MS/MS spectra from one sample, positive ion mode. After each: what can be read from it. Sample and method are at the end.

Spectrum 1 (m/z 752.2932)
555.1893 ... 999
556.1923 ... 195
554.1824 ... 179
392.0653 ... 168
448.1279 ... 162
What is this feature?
Unassigned. Retention time: 319 s.

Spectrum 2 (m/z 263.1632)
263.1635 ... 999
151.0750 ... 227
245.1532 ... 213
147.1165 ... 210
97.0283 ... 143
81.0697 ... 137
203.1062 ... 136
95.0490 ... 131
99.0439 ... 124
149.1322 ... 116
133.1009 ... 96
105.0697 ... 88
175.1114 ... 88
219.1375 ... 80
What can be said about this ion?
Composition C16H23O3+; not identified further. Retention time: 322 s.
Peak assignments: 263.1635 precursor | 245.1532 C16H21O2+ (loss of H2O) | 219.1375 C14H19O2+ (loss of C2H4O) | 203.1062 C13H15O2+ (loss of C3H8O) | 175.1114 C12H15O+ (loss of C4H8O2) | 151.0750 C9H11O2+ | 149.1322 C11H17+ | 147.1165 C11H15+ | 133.1009 C10H13+ | 105.0697 C8H9+ | 99.0439 C5H7O2+ | 97.0283 C5H5O2+ | 95.0490 C6H7O+ | 81.0697 C6H9+
Chance of each structure for C16H24O4 [M+H-H2O]+: CC1CCCC=CC2CC(O)CC2C(O)C=CC(=O)O1, p=0.28 | none of these, p=0.72

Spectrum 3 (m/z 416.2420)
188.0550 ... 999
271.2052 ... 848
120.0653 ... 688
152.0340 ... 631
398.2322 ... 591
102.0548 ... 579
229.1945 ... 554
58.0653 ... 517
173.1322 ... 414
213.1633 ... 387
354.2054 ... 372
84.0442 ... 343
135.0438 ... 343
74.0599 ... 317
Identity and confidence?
Composition C24H34NO5+; not identified further. Retention time: 322 s.
Peak assignments: 398.2322 C24H32NO4+ (loss of H2O) | 354.2054 C22H28NO3+ (loss of C2H6O2) | 271.2052 C19H27O+ | 229.1945 C17H25+ | 213.1633 C16H21+ | 188.0550 C7H10NO5+ | 173.1322 C13H17+ | 152.0340 C7H6NO3+ | 135.0438 C8H7O2+ | 120.0653 C4H10NO3+ | 102.0548 C4H8NO2+ | 84.0442 C4H6NO+ | 74.0599 C3H8NO+ | 58.0653 C3H8N+

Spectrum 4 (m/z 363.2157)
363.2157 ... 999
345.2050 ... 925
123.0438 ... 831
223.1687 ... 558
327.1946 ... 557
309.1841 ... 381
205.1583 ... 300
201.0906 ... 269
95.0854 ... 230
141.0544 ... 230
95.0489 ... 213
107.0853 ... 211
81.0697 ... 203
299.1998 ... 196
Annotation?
Likely formula C21H30O5 ([M+H]+, ion C21H31O5+). Likely class: Prenol lipids. Retention time: 323 s.
Peak assignments: 363.2157 precursor | 345.2050 C21H29O4+ (loss of H2O) | 327.1946 C21H27O3+ (loss of 2 H2O) | 309.1841 C21H25O2+ (loss of 3 H2O) | 299.1998 C20H27O2+ (loss of CH2O2 + H2O) | 223.1687 C14H23O2+ | 205.1583 C14H21O+ | 201.0906 C13H13O2+ | 141.0544 C7H9O3+ | 123.0438 C7H7O2+ | 107.0853 C8H11+ | 95.0854 C7H11+ | 95.0489 C6H7O+ | 81.0697 C6H9+
Chance of each structure for C21H30O5 [M+H]+: Tricycloalternarene K, CC(CCCC(C)C1=CCC2(C)OC3=C(CC12)C(=O)CCC3O)C(=O)O, p=0.08 | CC(CCCC(C)C1=CCC2(C)OC3=C(CC12)C(=O)C(O)CC3)C(=O)O, p=0.04 | CC(C=O)=CCCC(C)C1=CCC(C)(O)C1CC1=C(O)CCC(O)C1=O, p=0.03 | none of these, p=0.85

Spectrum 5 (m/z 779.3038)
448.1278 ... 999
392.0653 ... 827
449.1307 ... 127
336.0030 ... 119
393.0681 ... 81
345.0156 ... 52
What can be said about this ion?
No confident match or formula. Retention time: 324 s.

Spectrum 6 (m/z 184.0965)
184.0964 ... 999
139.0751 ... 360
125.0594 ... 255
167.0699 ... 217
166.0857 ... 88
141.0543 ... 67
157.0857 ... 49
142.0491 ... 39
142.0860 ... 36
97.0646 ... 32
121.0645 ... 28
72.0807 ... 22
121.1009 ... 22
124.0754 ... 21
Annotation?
Likely formula C9H13NO3 ([M+H]+, ion C9H14NO3+). Retention time: 325 s.
Peak assignments: 184.0964 precursor | 167.0699 C9H11O3+ (loss of NH3) | 166.0857 C9H12NO2+ (loss of H2O) | 157.0857 C8H13O3+ (loss of HCN) | 142.0860 C7H12NO2+ (loss of C2H2O) | 142.0491 C6H8NO3+ (loss of C3H6) | 141.0543 C7H9O3+ (loss of C2H5N) | 139.0751 C8H11O2+ (loss of CH3NO) | 125.0594 C7H9O2+ (loss of C2H5NO) | 124.0754 C7H10NO+ (loss of C2H4O2) | 121.0645 C8H9O+ (loss of CH5NO2) | 97.0646 C6H9O+ (loss of C3H5NO2) | 72.0807 C4H10N+
Chance of each structure for C9H13NO3 [M+H]+: 3-Aipta, CC(=O)C1=C(O)C(C(C)C)NC1=O, p=0.15 | none of these, p=0.85

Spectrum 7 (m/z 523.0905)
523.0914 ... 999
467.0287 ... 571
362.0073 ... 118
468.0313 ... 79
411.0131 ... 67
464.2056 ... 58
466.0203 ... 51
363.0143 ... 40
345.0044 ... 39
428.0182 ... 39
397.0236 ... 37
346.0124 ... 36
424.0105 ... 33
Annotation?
Not annotated. Retention time: 325 s.

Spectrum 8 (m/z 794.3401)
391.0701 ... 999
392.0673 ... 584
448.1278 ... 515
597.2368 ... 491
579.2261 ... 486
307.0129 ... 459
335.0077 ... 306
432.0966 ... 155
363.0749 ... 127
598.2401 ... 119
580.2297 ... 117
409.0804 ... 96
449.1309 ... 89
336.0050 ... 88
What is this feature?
Unknown. Retention time: 326 s.

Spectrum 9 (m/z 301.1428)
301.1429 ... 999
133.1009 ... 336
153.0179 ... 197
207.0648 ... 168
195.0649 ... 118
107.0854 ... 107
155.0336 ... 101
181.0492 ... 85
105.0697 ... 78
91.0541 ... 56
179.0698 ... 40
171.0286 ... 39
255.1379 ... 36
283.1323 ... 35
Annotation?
Composition C18H21O4+; not identified further. Retention time: 327 s.
Peak assignments: 301.1429 precursor | 283.1323 C18H19O3+ (loss of H2O) | 255.1379 C17H19O2+ (loss of CH2O2) | 207.0648 C11H11O4+ (loss of C7H10) | 195.0649 C10H11O4+ | 181.0492 C9H9O4+ | 179.0698 C10H11O3+ | 155.0336 C7H7O4+ | 153.0179 C7H5O4+ | 133.1009 C10H13+ | 107.0854 C8H11+ | 105.0697 C8H9+ | 91.0541 C7H7+

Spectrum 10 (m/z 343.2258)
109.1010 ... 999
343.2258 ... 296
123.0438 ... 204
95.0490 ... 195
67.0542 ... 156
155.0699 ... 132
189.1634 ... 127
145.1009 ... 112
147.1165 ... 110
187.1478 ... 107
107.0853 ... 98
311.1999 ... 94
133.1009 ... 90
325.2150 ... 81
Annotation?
Composition C22H31O3+; not identified further. Likely class: Prenol lipids. Retention time: 327 s.
Peak assignments: 343.2258 precursor | 325.2150 C22H29O2+ (loss of H2O) | 311.1999 C21H27O2+ (loss of CH4O) | 189.1634 C14H21+ | 187.1478 C14H19+ | 155.0699 C8H11O3+ | 147.1165 C11H15+ | 145.1009 C11H13+ | 133.1009 C10H13+ | 123.0438 C7H7O2+ | 109.1010 C8H13+ | 107.0853 C8H11+ | 95.0490 C6H7O+ | 67.0542 C5H7+

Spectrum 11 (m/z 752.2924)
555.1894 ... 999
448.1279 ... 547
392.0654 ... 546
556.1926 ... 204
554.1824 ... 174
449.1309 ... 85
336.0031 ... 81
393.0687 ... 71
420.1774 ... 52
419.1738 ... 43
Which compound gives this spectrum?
No confident match or formula. Retention time: 330 s.

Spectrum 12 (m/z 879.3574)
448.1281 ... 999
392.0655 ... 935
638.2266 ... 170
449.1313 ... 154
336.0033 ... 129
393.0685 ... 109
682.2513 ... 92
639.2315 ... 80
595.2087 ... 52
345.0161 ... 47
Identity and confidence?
No annotation. Retention time: 332 s.

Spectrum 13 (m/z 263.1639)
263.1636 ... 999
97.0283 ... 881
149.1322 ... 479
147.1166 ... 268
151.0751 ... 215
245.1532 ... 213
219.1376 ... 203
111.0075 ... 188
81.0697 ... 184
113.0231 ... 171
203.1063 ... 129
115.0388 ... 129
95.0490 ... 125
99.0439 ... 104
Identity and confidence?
Likely formula C16H22O3 ([M+H]+, ion C16H23O3+). Retention time: 332 s.
Peak assignments: 263.1636 precursor | 245.1532 C16H21O2+ (loss of H2O) | 219.1376 C14H19O2+ (loss of C2H4O) | 203.1063 C13H15O2+ (loss of C3H8O) | 151.0751 C9H11O2+ | 149.1322 C11H17+ | 147.1166 C11H15+ | 115.0388 C5H7O3+ | 113.0231 C5H5O3+ | 111.0075 C5H3O3+ | 99.0439 C5H7O2+ | 97.0283 C5H5O2+ | 95.0490 C6H7O+ | 81.0697 C6H9+

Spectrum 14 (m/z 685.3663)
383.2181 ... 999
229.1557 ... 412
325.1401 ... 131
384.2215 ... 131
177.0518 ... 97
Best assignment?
No annotation. Retention time: 335 s.

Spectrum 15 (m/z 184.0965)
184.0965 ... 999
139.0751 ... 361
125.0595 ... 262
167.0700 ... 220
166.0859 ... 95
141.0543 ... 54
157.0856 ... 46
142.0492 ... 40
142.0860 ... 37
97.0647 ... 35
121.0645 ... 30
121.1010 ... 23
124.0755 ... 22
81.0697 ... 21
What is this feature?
Likely formula C9H13NO3 ([M+H]+, ion C9H14NO3+). Retention time: 336 s.
Peak assignments: 184.0965 precursor | 167.0700 C9H11O3+ (loss of NH3) | 166.0859 C9H12NO2+ (loss of H2O) | 157.0856 C8H13O3+ (loss of HCN) | 142.0860 C7H12NO2+ (loss of C2H2O) | 142.0492 C6H8NO3+ (loss of C3H6) | 141.0543 C7H9O3+ (loss of C2H5N) | 139.0751 C8H11O2+ (loss of CH3NO) | 125.0595 C7H9O2+ (loss of C2H5NO) | 124.0755 C7H10NO+ (loss of C2H4O2) | 121.0645 C8H9O+ (loss of CH5NO2) | 97.0647 C6H9O+ (loss of C3H5NO2) | 81.0697 C6H9+
Chance of each structure for C9H13NO3 [M+H]+: 3-Aipta, CC(=O)C1=C(O)C(C(C)C)NC1=O, p=0.15 | none of these, p=0.85

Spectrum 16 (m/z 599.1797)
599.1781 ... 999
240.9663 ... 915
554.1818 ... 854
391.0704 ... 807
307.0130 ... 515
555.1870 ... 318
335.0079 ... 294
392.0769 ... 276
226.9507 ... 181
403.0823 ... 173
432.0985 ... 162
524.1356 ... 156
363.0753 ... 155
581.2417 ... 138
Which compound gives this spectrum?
Unassigned. Retention time: 336 s.

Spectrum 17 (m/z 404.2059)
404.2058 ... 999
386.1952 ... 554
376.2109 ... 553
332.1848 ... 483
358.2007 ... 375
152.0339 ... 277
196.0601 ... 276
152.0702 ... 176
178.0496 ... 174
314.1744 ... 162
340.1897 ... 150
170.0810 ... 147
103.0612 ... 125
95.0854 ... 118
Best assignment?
Likely formula C22H29NO6 ([M+H]+, ion C22H30NO6+). Retention time: 337 s.
Peak assignments: 404.2058 precursor | 386.1952 C22H28NO5+ (loss of H2O) | 376.2109 C21H30NO5+ (loss of CO) | 358.2007 C21H28NO4+ (loss of CH2O2) | 340.1897 C21H26NO3+ (loss of CH2O2 + H2O) | 332.1848 C19H26NO4+ (loss of C3H4O2) | 314.1744 C19H24NO3+ (loss of C3H6O3) | 196.0601 C9H10NO4+ | 178.0496 C9H8NO3+ | 170.0810 C8H12NO3+ | 152.0702 C8H10NO2+ | 152.0339 C7H6NO3+ | 95.0854 C7H11+

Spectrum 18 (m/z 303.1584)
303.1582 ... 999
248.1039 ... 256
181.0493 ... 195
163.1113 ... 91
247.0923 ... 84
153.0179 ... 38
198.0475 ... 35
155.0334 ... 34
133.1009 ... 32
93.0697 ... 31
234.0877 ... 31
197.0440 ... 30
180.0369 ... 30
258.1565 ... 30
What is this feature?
Likely formula C18H22O4 ([M+H]+, ion C18H23O4+). Retention time: 337 s.
Peak assignments: 303.1582 precursor | 248.1039 C14H16O4+• | 234.0877 C13H14O4+• | 181.0493 C9H9O4+ | 163.1113 C11H15O+ | 155.0334 C7H7O4+ | 153.0179 C7H5O4+ | 133.1009 C10H13+ | 93.0697 C7H9+
Chance of each structure for C18H22O4 [M+H]+: prosolanapyrone III, CC=CC=CCCCCC=Cc1cc(OC)c(C=O)c(=O)o1, p=0.17 | Solanapyrone A, COc1cc(C2C(C)C=CC3CCCCC32)oc(=O)c1C=O, p=0.16 | C=C1CCC(=C(C)C)CC1CC1=C(O)C(=O)C(OC)=CC1=O, p=0.04 | none of these, p=0.63

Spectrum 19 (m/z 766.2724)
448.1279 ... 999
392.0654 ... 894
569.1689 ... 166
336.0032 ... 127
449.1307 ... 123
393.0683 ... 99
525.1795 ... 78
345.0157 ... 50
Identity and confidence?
No annotation. Retention time: 337 s.

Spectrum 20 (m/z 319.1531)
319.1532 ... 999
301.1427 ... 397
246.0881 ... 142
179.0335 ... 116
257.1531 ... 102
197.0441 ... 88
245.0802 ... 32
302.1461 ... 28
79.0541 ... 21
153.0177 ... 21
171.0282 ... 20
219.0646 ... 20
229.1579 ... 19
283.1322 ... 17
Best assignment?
Composition C18H23O5+; not identified further. Retention time: 338 s.
Peak assignments: 319.1532 precursor | 301.1427 C18H21O4+ (loss of H2O) | 283.1322 C18H19O3+ (loss of 2 H2O) | 257.1531 C17H21O2+ (loss of CH2O3) | 246.0881 C14H14O4+• | 245.0802 C14H13O4+ (loss of C4H10O) | 229.1579 C16H21O+ (loss of C2H2O4) | 219.0646 C12H11O4+ | 197.0441 C9H9O5+ | 179.0335 C9H7O4+ | 171.0282 C7H7O5+ | 153.0177 C7H5O4+ | 79.0541 C6H7+

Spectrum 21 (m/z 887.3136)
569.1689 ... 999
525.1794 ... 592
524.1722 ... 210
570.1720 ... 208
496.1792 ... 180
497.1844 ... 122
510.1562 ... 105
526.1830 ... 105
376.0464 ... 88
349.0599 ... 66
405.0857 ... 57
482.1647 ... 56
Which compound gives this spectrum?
Unassigned. Retention time: 339 s.

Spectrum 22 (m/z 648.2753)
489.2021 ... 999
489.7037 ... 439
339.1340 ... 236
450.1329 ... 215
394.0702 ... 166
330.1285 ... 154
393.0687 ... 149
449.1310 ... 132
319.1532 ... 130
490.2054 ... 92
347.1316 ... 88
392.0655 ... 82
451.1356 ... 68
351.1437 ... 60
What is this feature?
Unknown. Retention time: 340 s.

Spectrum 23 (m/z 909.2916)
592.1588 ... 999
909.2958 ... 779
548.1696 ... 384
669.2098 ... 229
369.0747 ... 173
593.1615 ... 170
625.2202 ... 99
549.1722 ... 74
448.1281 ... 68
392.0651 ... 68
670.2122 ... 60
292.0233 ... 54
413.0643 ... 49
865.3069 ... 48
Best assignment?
No confident match or formula. Retention time: 341 s.

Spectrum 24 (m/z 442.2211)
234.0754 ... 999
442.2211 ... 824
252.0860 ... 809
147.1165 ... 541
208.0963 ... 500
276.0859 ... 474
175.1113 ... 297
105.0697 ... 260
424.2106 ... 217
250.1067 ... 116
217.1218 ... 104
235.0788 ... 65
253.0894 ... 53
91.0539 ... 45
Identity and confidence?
Composition C25H32NO6+; not identified further. Retention time: 341 s.
Peak assignments: 442.2211 precursor | 424.2106 C25H30NO5+ (loss of H2O) | 276.0859 C14H14NO5+ | 252.0860 C12H14NO5+ | 250.1067 C13H16NO4+ | 234.0754 C12H12NO4+ | 217.1218 C14H17O2+ | 208.0963 C11H14NO3+ | 175.1113 C12H15O+ | 147.1165 C11H15+ | 105.0697 C8H9+ | 91.0539 C7H7+

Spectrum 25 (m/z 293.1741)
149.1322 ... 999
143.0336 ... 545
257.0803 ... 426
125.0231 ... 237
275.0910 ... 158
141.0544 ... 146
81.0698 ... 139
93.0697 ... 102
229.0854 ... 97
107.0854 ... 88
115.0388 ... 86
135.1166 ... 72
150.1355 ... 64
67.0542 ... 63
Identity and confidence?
Composition C17H25O4+; not identified further. Retention time: 342 s.
Peak assignments: 149.1322 C11H17+ | 143.0336 C6H7O4+ | 141.0544 C7H9O3+ | 135.1166 C10H15+ | 125.0231 C6H5O3+ | 115.0388 C5H7O3+ | 107.0854 C8H11+ | 93.0697 C7H9+ | 81.0698 C6H9+ | 67.0542 C5H7+

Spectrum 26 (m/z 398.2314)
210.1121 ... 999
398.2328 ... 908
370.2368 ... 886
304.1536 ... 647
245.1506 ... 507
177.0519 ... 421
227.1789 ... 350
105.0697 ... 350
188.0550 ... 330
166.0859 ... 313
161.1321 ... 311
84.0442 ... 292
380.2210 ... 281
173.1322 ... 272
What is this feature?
Likely formula C24H31NO4 ([M+H]+, ion C24H32NO4+). Retention time: 343 s.
Peak assignments: 398.2328 precursor | 380.2210 C24H30NO3+ (loss of H2O) | 370.2368 C23H32NO3+ (loss of CO) | 304.1536 C17H22NO4+ (loss of C7H10) | 227.1789 C17H23+ | 210.1121 C11H16NO3+ | 173.1322 C13H17+ | 166.0859 C9H12NO2+ | 161.1321 C12H17+ | 105.0697 C8H9+ | 84.0442 C4H6NO+
Chance of each structure for C24H31NO4 [M+H]+: Altercrasin E, CC=CC1C=C2C=CC3CC(C)CCC3C2(C)C(=O)C12C(=O)NC(C(C)O)C2=O, p=0.10 | CC=CC=CC1C=CC2CC(C)C=CC2C1(C)C(O)=C1C(=O)NC(C(C)O)C1=O (in silico), p=0.10 | none of these, p=0.80

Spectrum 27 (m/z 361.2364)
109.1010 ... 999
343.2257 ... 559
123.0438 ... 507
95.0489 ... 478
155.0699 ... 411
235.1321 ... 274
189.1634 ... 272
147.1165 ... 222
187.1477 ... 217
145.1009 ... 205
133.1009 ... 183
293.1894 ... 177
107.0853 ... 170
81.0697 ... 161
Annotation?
Composition C22H33O4+; not identified further. Likely class: Prenol lipids. Retention time: 343 s.
Peak assignments: 343.2257 C22H31O3+ (loss of H2O) | 293.1894 C21H25O+ (loss of CH8O3) | 235.1321 C14H19O3+ | 189.1634 C14H21+ | 187.1477 C14H19+ | 155.0699 C8H11O3+ | 147.1165 C11H15+ | 145.1009 C11H13+ | 133.1009 C10H13+ | 123.0438 C7H7O2+ | 109.1010 C8H13+ | 107.0853 C8H11+ | 95.0489 C6H7O+ | 81.0697 C6H9+

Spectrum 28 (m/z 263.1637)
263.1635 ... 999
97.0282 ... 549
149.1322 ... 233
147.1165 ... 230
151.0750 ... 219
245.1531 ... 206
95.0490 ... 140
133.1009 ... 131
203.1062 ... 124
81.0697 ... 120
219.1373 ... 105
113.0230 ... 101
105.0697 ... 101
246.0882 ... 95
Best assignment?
Likely formula C16H22O3 ([M+H]+, ion C16H23O3+). Retention time: 344 s.
Peak assignments: 263.1635 precursor | 245.1531 C16H21O2+ (loss of H2O) | 219.1373 C14H19O2+ (loss of C2H4O) | 203.1062 C13H15O2+ (loss of C3H8O) | 151.0750 C9H11O2+ | 149.1322 C11H17+ | 147.1165 C11H15+ | 133.1009 C10H13+ | 113.0230 C5H5O3+ | 105.0697 C8H9+ | 97.0282 C5H5O2+ | 95.0490 C6H7O+ | 81.0697 C6H9+

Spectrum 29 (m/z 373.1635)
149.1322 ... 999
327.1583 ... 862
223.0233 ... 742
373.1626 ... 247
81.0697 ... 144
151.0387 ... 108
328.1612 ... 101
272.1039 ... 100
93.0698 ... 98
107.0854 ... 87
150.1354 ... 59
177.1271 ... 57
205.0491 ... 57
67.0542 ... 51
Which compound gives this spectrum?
Precursor ion composition C21H25O6+; no structure assigned. Retention time: 344 s.
Peak assignments: 373.1626 precursor | 327.1583 C20H23O4+ (loss of CH2O2) | 272.1039 C16H16O4+• | 223.0233 C10H7O6+ | 205.0491 C11H9O4+ | 177.1271 C12H17O+ | 151.0387 C8H7O3+ | 149.1322 C11H17+ | 107.0854 C8H11+ | 93.0698 C7H9+ | 81.0697 C6H9+ | 67.0542 C5H7+

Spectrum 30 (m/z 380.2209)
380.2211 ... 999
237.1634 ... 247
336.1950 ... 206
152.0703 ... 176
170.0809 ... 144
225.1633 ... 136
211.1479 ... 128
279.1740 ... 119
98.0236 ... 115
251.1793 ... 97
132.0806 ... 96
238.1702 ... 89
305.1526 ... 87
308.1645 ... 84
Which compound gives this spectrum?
Composition C24H30NO3+; not identified further. Retention time: 345 s.
Peak assignments: 380.2211 precursor | 336.1950 C22H26NO2+ (loss of C2H4O) | 308.1645 C20H22NO2+ (loss of C4H8O) | 305.1526 C21H21O2+ (loss of C3H9NO) | 279.1740 C20H23O+ | 251.1793 C19H23+ | 238.1702 C18H22+• | 237.1634 C18H21+ | 225.1633 C17H21+ | 211.1479 C16H19+ | 170.0809 C8H12NO3+ | 152.0703 C8H10NO2+ | 132.0806 C9H10N+ | 98.0236 C4H4NO2+

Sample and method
Organism or sample type: Alternaria
Acquired on: Q Exactive
Time: 3 weeks
Extract: ethyl acetate
Method: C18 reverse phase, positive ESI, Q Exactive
Material: fungal culture extract
Title: Chemical and Genetic Fungal Diversity
MassIVE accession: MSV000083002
